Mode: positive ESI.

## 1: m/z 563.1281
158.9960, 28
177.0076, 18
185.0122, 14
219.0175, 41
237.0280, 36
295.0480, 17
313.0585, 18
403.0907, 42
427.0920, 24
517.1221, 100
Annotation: Unassigned. RT = 2.3 min

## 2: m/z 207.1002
84.9596, 55
95.0854, 51 C7H11+
102.9702, 14
107.0854, 15 C8H11+
123.0803, 37 C8H11O+
143.9967, 37
149.0959, 100 C10H13O+
161.1322, 14
184.9691, 35
189.1272, 22
Annotation: Ion formula C12H15O3+; adduct and structure open. Possibly formed in the source. (p = 0.93). RT = 2.6 min

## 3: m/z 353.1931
335.1454, 2
335.1831, 3 C17H28NaO5+
353.1931, 100 precursor
Annotation: Ion formula C17H30NaO6+; adduct and structure open. (p = 0.93). RT = 2.8 min

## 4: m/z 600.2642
102.0912, 24
123.1166, 4
187.0750, 3
216.1227, 8 C10H18NO4+
249.1117, 100 C14H17O4+
250.1150, 8
267.1222, 3
Annotation: Ion formula C28H42NO13+; adduct and structure open. (p = 1.00). RT = 2.9 min

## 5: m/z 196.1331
60.0446, 5 C2H6NO+
109.0646, 21 C7H9O+
109.1010, 8 C8H13+
113.9635, 23
131.9741, 18
136.1118, 6 C9H14N+
137.0959, 47 C9H13O+
154.1223, 100 C9H16NO+
155.1258, 6
196.1329, 13 precursor
Annotation: Ion formula C11H18NO2+; adduct and structure open. (p = 0.99). RT = 3.0 min

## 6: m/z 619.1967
151.0380, 1
181.0492, 3 C9H9O4+
230.0534, 2
231.0605, 1
455.1286, 1
456.1373, 3 C22H25NaO9+•
457.1453, 28 C22H26NaO9+
458.1489, 3
619.1963, 100 precursor
Annotation: Likely formula C28H36O14 ([M+Na]+, ion C28H36NaO14+). (p = 0.98). RT = 3.2 min.
Ranked candidates for C28H36O14 [M+Na]+: COc1cc(C(=O)C2COC(c3cc(OC)c(OC4OC(CO)C(O)C(O)C4O)c(OC)c3)C2CO)cc(OC)c1O 0.16 | COc1cc(C=CCO)cc(OC)c1OC(CO)C(=O)c1cc(OC)c(OC2OC(CO)C(O)C(O)C2O)c(OC)c1 (in silico) 0.06 | other 0.78

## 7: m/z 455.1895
81.0332, 15 C5H5O+
85.0281, 38 C4H5O2+
99.0437, 19 C5H7O2+
103.0386, 46 C4H7O3+
107.0488, 38 C7H7O+
109.0281, 18 C6H5O2+
127.0385, 100 C6H7O3+
145.0491, 19 C6H9O4+
215.0697, 14 C13H11O3+
413.2643, 13
Annotation: Likely formula C22H30O10 ([M+H]+, ion C22H31O10+). (p = 0.91). RT = 3.3 min

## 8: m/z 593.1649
123.0438, 55 C7H7O2+
139.0388, 85 C7H7O3+
151.0387, 100 C8H7O3+
163.0387, 12 C9H7O3+
165.0543, 14 C9H9O3+
289.0701, 83 C15H13O6+
291.0857, 44 C15H15O6+
301.0700, 32 C16H13O6+
303.0857, 80 C16H15O6+
441.1170, 55 C23H21O9+
Annotation: Likely formula C31H28O12 ([M+H]+, ion C31H29O12+). (p = 0.99). RT = 3.6 min.
Ranked candidates for C31H28O12 [M+H]+: 8,8'-Methylenebiscatechin, Oc1ccc(C2Oc3c(Cc4c(O)cc(O)c5c4OC(c4ccc(O)c(O)c4)C(O)C5)c(O)cc(O)c3CC2O)cc1O 0.10 | Oc1ccc(C2Oc3cc(O)c(Cc4c(O)cc(O)c5c4OC(c4ccc(O)c(O)c4)C(O)C5)c(O)c3CC2O)cc1O 0.09 | Oc1ccc(C2Oc3cc(O)c(Cc4c(O)cc5c(c4O)CC(O)C(c4ccc(O)c(O)c4)O5)c(O)c3CC2O)cc1O 0.08 | other 0.73

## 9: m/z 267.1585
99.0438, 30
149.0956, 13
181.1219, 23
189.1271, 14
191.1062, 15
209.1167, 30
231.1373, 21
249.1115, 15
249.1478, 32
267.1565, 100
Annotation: Unassigned. RT = 3.6 min

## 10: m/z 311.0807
92.0493, 7 C6H6N+
108.0443, 30 C6H6NO+
155.0689, 5
156.0112, 64 C6H6NO2S+
156.0765, 69 C6H10N3O2+
157.0147, 9
157.0806, 8
218.0227, 11 C6H8N3O4S+
245.1030, 18 C12H13N4O2+
311.0804, 100 precursor
Annotation: Neutral formula C12H14N4O4S ([M+H]+); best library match Sulfadimethoxine, SMILES COc1cc(NS(=O)(=O)c2ccc(N)cc2)nc(OC)n1. The spectrum does not separate it from Sulfadoxine (COc1ncnc(NS(=O)(=O)c2ccc(N)cc2)c1OC). RT = 3.8 min

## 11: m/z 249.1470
105.0335, 9 C7H5O+
131.0856, 7 C10H11+
159.0805, 11 C11H11O+
161.0962, 6 C11H13O+
187.0753, 12 C12H11O2+
189.0911, 8 C12H13O2+
189.1276, 7 C13H17O+
191.1060, 10 C12H15O2+
231.1382, 8 C15H19O2+
249.1472, 100 precursor
Annotation: Ion formula C15H21O3+; adduct and structure open. (p = 1.00). RT = 3.9 min

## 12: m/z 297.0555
69.0448, 19 C3H5N2+
109.0648, 3
109.0760, 7 C6H9N2+
158.9762, 24 C7H5Cl2+
172.9919, 4 C8H7Cl2+
176.0388, 7 C11H9Cl+•
200.9868, 12 C9H7Cl2O+
255.0086, 10 C11H9Cl2N2O+
256.2632, 6
297.0553, 100 precursor
Annotation: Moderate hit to imazalil, C=CCOC(Cn1ccnc1)c1ccc(Cl)cc1Cl; C14H14Cl2N2O as [M+H]+. The formula is firmer than the structure. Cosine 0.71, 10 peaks. RT = 4.4 min

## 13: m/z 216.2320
57.0701, 2 C4H9+
58.0654, 34 C3H8N+
62.0602, 5 C2H8NO+
71.0855, 2 C5H11+
83.0856, 1
97.1010, 1 C7H13+
125.0961, 1
151.9378, 1
198.2212, 4 C13H28N+
216.2320, 100 precursor
Annotation: Likely formula C13H29NO ([M+H]+, ion C13H30NO+). (p = 0.83). RT = 5.2 min

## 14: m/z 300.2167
59.0494, 4 C3H7O+
81.0699, 5 C6H9+
95.0854, 6 C7H11+
99.0804, 4 C6H11O+
121.0647, 19 C8H9O+
145.1010, 13 C11H13+
149.0960, 100 C10H13O+
150.0995, 6
207.1379, 12 C13H19O2+
240.2321, 10
Annotation: Ion formula C16H30NO4+; adduct and structure open. (p = 1.00). RT = 5.5 min

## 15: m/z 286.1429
69.0699, 7 C5H9+
112.0756, 7 C6H10NO+
113.0597, 58 C6H9O2+
135.0439, 19 C8H7O2+
158.1903, 6
201.0546, 100 C12H9O3+
202.0581, 7
244.2635, 7
268.2632, 16
286.1436, 84 precursor
Annotation: Ion formula C17H20NO3+; adduct and structure open. (p = 1.00). RT = 5.6 min

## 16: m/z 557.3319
83.0854, 18 C6H11+
97.1011, 62 C7H13+
107.0854, 18 C8H11+
125.0960, 92 C8H13O+
153.0909, 20 C9H13O2+
189.1120, 100 C9H17O4+
227.1276, 52 C12H19O4+
369.2268, 38 C20H33O6+
539.3212, 24 C29H47O9+
557.3318, 39 precursor
Annotation: Ion formula C29H49O10+; adduct and structure open. (p = 0.91). RT = 5.7 min

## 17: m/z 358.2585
57.0702, 9 C4H9+
59.0494, 8 C3H7O+
83.0854, 10 C6H11+
111.0805, 5 C7H11O+
121.0648, 20 C8H9O+
127.1117, 5 C8H15O+
149.0960, 100 C10H13O+
150.0995, 7
175.0961, 7 C8H15O4+
207.1378, 17
Annotation: Ion formula probably C19H36NO5+. Another ion of the same compound would help confirm this. (p = 0.80). RT = 5.9 min

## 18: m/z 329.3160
268.2632, 100 C17H34NO+
269.2665, 11
329.3159, 18 precursor
Annotation: Likely formula C19H40N2O2 ([M+H]+, ion C19H41N2O2+). (p = 0.91). RT = 5.9 min.
Ranked candidates for C19H40N2O2 [M+H]+: N,N-dimethyl-3-(tetradecanoylamino)propan-1-amine oxide, CCCCCCCCCCCCCC(=O)NCCC[N+](C)(C)[O-] 0.46 | other 0.54

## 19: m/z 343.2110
57.0702, 20 C4H9+
69.0700, 32 C5H9+
95.0855, 21 C7H11+
97.1012, 16 C7H13+
105.0335, 49 C7H5O+
109.1011, 27 C8H13+
115.0753, 100 C6H11O2+
125.0961, 22 C8H13O+
127.1117, 17 C8H15O+
163.0752, 75 C10H11O2+
Annotation: Ion formula probably C18H31O6+. (p = 0.63). RT = 5.9 min

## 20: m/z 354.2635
57.0702, 27 C4H9+
71.0855, 28 C5H11+
165.0909, 17 C10H13O2+
182.1175, 86 C10H16NO2+
183.1014, 22 C10H15O3+
200.1280, 100 C10H18NO3+
224.1279, 40 C12H18NO3+
242.1384, 48 C12H20NO4+
312.2530, 88 C18H34NO3+
354.2637, 65 precursor
Annotation: Ion formula C20H36NO4+; adduct and structure open. (p = 1.00). RT = 6.6 min

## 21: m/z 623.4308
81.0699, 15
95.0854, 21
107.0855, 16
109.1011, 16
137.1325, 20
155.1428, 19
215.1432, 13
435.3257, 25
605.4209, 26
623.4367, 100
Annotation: Unknown. RT = 6.6 min

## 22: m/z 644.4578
81.0698, 4
89.0596, 23 C4H9O2+
95.0855, 4
101.0597, 4 C5H9O2+
107.0853, 4
133.0858, 17 C6H13O3+
145.0856, 5 C7H13O3+
177.1122, 4 C8H17O4+
227.2003, 100 C14H27O2+
228.2037, 7
Annotation: Likely formula C31H62O12 ([M+NH4]+, ion C31H66NO12+). (p = 0.96). RT = 6.6 min.
Ranked candidates for C31H62O12 [M+NH4]+: CCCCCCCCCCCC(=O)OCCOCCOCCOCCOCCOCCOCCOCCOCC(O)CO 0.21 | CCCCCCCCCCCC(=O)OCCOCCOCCOCCOCC(O)COCCOCCOCCOCCO (in silico) 0.06 | CCCCCCCCCCCC(=O)OCCOCC(O)COCCOCCOCCOCCOCCOCCOCCO (in silico) 0.05 | other 0.68

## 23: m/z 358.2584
55.0181, 14 C3H3O+
100.0392, 24 C4H6NO2+
102.0549, 56 C4H8NO2+
154.0498, 17 C7H8NO3+
158.1174, 44 C8H16NO2+
172.0602, 100 C7H10NO4+
218.1383, 21 C10H20NO4+
228.1228, 52 C11H18NO4+
246.1329, 15 C11H20NO5+
284.1854, 18 C15H26NO4+
Annotation: Likely formula C19H35NO5 ([M+H]+, ion C19H36NO5+). (p = 0.91). RT = 7.0 min

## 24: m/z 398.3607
69.0696, 5 C5H9+
71.0852, 4
83.0852, 5 C6H11+
89.0593, 4
95.0851, 3
97.1008, 3
121.0643, 3
309.2772, 100 C20H37O2+
310.2806, 14
398.3609, 45 precursor
Annotation: Ion formula C24H48NO3+; adduct and structure open. (p = 1.00). RT = 7.1 min.
Ranked candidates for C24H48NO3 [M]+: CCCCCCCCC=CCCCCCCCC(=O)OCC[N+](C)(C)CCO 0.46 | other 0.54

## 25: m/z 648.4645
57.0700, 19 C4H9+
71.0852, 23 C5H11+
85.1007, 25 C6H13+
87.0437, 16 C4H7O2+
89.0593, 100
133.0853, 72
177.1114, 23
261.2199, 20 C18H29O+
305.2458, 24 C20H33O2+
631.4378, 13
Annotation: Level 3: related to the [M+NH4]+ ion of Nonoxynol-9, CCCCCCCCCc1ccc(OCCOCCOCCOCCOCCOCCOCCOCCOCCO)cc1, with +CH2 (+14.0157 Da). That gives C34H62O10 ([M+NH4]+). Likely change: one more CH2 (methylated form or homolog). The formula is firmer than the structure. RT = 7.4 min

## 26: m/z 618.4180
57.0701, 18 C4H9+
71.0855, 39 C5H11+
73.0283, 100 C3H5O2+
85.1010, 19 C6H13+
87.0439, 16 C4H7O2+
89.0595, 58 C4H9O2+
121.0645, 16 C8H9O+
133.0857, 41 C6H13O3+
291.2311, 25 C19H31O2+
618.4235, 31 precursor
Annotation: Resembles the [M+NH4]+ spectrum of Nonoxynol-9 (CCCCCCCCCc1ccc(OCCOCCOCCOCCOCCOCCOCCOCCOCCO)cc1, m/z 634.4525); the precursor differs by -CH4. Formula C32H56O10, [M+NH4]+. The scaffold is a hypothesis. RT = 7.6 min

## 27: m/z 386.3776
58.0653, 14 C3H8N+
91.0541, 38 C7H7+
92.0575, 2
294.3150, 21 C20H40N+
295.3188, 3
358.1909, 4
386.3774, 100 precursor
Annotation: Ion formula C27H48N+; adduct and structure open. (p = 1.00). RT = 7.8 min

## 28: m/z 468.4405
62.0602, 13 C2H8NO+
81.0699, 8 C6H9+
95.0852, 6 C7H11+
102.0913, 16 C5H12NO+
123.1167, 7 C9H15+
311.2939, 37 C20H39O2+
328.3203, 9 C20H42NO2+
368.3515, 64 C23H46NO2+
369.3549, 11
468.4401, 100 precursor
Annotation: Likely formula C29H57NO3 ([M+H]+, ion C29H58NO3+). (p = 0.95). RT = 7.9 min.
Ranked candidates for C29H57NO3 [M+H]+: CCCCCCCCCCCCCCCCCC(=O)OCCN1C(C)(C)CC(O)CC1(C)C 0.49 | other 0.51

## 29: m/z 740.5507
83.0855, 3
89.0597, 21 C4H9O2+
95.0855, 3
133.0859, 15 C6H13O3+
177.1122, 4
309.2786, 100 C20H37O2+
310.2819, 13
Annotation: Likely formula C38H74O12 ([M+NH4]+, ion C38H78NO12+). (p = 1.00). RT = 8.4 min.
Ranked candidates for C38H74O12 [M+NH4]+: CCCCCCCCC=CCCCCCCCC(=O)OCCOCCOCCOCCOCCOCCOCCOCCOCCOCCO (in silico) 0.22 | other 0.78

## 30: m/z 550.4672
57.0701, 13 C4H9+
69.0699, 19 C5H9+
83.0854, 22 C6H11+
89.0596, 100
97.1011, 22 C7H13+
111.1168, 14 C8H15+
133.0858, 58
177.1120, 19
283.1748, 17 C12H27O7+
533.4411, 21 C30H61O7+
Annotation: Ion formula C30H64NO7+; adduct and structure open. Likely class: Organooxygen compounds. (p = 0.95). RT = 8.9 min

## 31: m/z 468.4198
69.0699, 54 C5H9+
81.0698, 84 C6H9+
84.0807, 48 C5H10N+
95.0854, 42 C7H11+
107.0854, 22 C8H11+
109.1011, 25 C8H13+
135.1166, 20 C10H15+
152.1432, 34 C10H18N+
410.3777, 21 C29H48N+
468.4195, 100 precursor
Annotation: Likely formula C32H53NO ([M+H]+, ion C32H54NO+). (p = 0.84). RT = 11.6 min

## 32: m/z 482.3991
69.0699, 51 C5H9+
81.0698, 100 C6H9+
93.0697, 23 C7H9+
95.0854, 41 C7H11+
107.0854, 28 C8H11+
109.1012, 19 C8H13+
121.1012, 22 C9H13+
138.0912, 24 C8H12NO+
149.1320, 17 C11H17+
482.3989, 90 precursor
Annotation: Precursor ion composition C32H52NO2+; no structure assigned. RT = 11.7 min

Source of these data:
Source given for the study: built environment
Mass spectrometer: Q Exactive
Study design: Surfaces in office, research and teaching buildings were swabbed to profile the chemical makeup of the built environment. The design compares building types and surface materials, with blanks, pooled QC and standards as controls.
Setting: office building
Surface location: door_handle_labOrOffice
Material: metal surface swab
Method: C18 positive ESI Q Exactive Plus
Extract: 50% ethanol
Title: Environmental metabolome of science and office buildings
Keywords: built environment
